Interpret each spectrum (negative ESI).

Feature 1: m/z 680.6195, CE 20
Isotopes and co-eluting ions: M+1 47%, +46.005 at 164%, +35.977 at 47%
{"ions": {"680.6183": [1.000, "C42H82NO5- precursor"],"383.3553": [0.339, "C24H47O3-"],"337.3483": [0.330, "C23H45O-"],"438.3943": [0.192, "C27H52NO3-"],"384.3535": 0.129,"426.3964": [0.125, "C26H52NO3-"],"265.2166": [0.082, "C17H29O2-"],"253.2179": [0.064, "C16H29O2-"],"338.3499": 0.057,"382.3693": [0.050, "C24H48NO2-"],"365.3441": [0.045, "C24H45O2-"],"439.3984": 0.043,"424.3871": 0.031,"282.2474": 0.030,"379.3800": 0.027,"427.3873": 0.023,"366.3631": 0.019,"427.4142": [0.018, "C27H55O3-"]}}
-> C42H82NO5-; most likely C42H83NO5 as [M-H]-. No structure assigned. It comes off at 344 s.

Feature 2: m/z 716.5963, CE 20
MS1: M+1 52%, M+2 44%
{"ions": {"680.6192": [1.000, "C42H82NO5- loss of HCl"],"681.6261": 0.406,"716.5992": [0.329, "C42H83ClNO5- precursor"],"383.3659": [0.223, "C28H47-"],"383.3417": 0.203,"337.3528": 0.100,"352.3535": 0.090,"662.6068": [0.060, "C42H80NO4- loss of H3ClO"],"438.3799": 0.058,"682.6277": 0.058,"408.3907": 0.054,"153.0006": 0.050,"279.2404": 0.045,"461.2963": 0.043,"233.1936": 0.039,"283.2700": 0.039,"566.3731": 0.031,"254.2185": 0.029}}
-> C42H83ClNO5-; most likely C42H83NO5 as [M+Cl]-. No structure assigned. Likely class: Sphingolipids. It comes off at 345 s.

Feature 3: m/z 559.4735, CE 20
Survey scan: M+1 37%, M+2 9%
{"ions": {"515.4832": [1.000, "C35H63O2- loss of CO2"],"559.4777": [0.696, "C36H63O4- precursor"],"516.4783": 0.310,"517.4819": 0.087,"474.4699": 0.079,"473.4770": [0.072, "C33H61O- loss of C3H2O3"],"534.1330": 0.021}}
-> C36H63O4-; most likely C36H64O4 as [M-H]-. No structure assigned. It comes off at 346 s.

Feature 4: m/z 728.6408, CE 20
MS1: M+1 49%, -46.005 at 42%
{"ions": {"682.6414": [1.000, "C42H84NO5- loss of CH2O2"],"683.6378": 0.282,"682.7899": 0.151,"683.5959": 0.094,"284.1200": 0.060,"427.4033": 0.059,"308.2508": 0.041,"684.6307": 0.041,"426.4006": 0.032,"101.0319": 0.031,"101.9259": 0.031,"338.3503": 0.031,"683.9277": 0.028,"438.3849": 0.026}}
-> The ion is C43H86NO7-. It comes off at 351 s.

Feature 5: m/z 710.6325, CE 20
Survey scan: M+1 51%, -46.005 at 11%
{"ions": {"664.6274": [1.000, "C42H82NO4- loss of CH2O2"],"665.6345": 0.370,"694.6251": 0.182,"265.2202": 0.131,"422.3954": 0.106,"628.5960": 0.101,"362.3746": 0.086,"410.3915": 0.079,"666.6337": 0.069,"367.3515": 0.066,"392.4024": 0.063,"423.3993": 0.051,"710.6363": [0.044, "C43H84NO6- precursor"],"632.5759": 0.040,"367.3818": 0.038,"629.6523": 0.031,"280.2358": 0.030,"368.3685": 0.023}}
-> The ion is C43H84NO6-. It comes off at 354 s.

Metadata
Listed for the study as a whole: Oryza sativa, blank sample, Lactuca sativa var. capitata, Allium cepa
Acquired on: Waters Xevo G2 Q-Tof
Sample: tissue: leaf, stem; growth med: soil (promix and vermiculite); organism: Cichorium endivia
Study: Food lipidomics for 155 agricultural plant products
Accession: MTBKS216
